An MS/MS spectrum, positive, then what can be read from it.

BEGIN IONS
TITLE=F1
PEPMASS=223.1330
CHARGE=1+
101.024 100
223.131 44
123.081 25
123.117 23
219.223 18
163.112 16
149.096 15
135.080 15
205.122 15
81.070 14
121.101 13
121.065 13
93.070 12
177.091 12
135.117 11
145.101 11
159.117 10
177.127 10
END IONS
Composition C13H19O3+; not identified further. It comes off at 6.0 min.
Candidates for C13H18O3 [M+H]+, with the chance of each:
CC1=C(C(=O)CCC(=O)O)C(C)(C)CC=C1 (in silico) (0.08)
C=C(C)C=C(C)C1OC(=O)C(C)=C(O)C1C (0.04)
other (0.88)

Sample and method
Source given for the study: environmental samples
MS platform: Q Exactive HF
Preparation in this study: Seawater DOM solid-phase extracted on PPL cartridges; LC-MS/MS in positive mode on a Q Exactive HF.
Run details: setting: incubation experiment E2; extract: PPL solid-phase extraction; material: seawater dissolved organic matter; method: LC-MS/MS positive mode, Q Exactive HF
Dataset: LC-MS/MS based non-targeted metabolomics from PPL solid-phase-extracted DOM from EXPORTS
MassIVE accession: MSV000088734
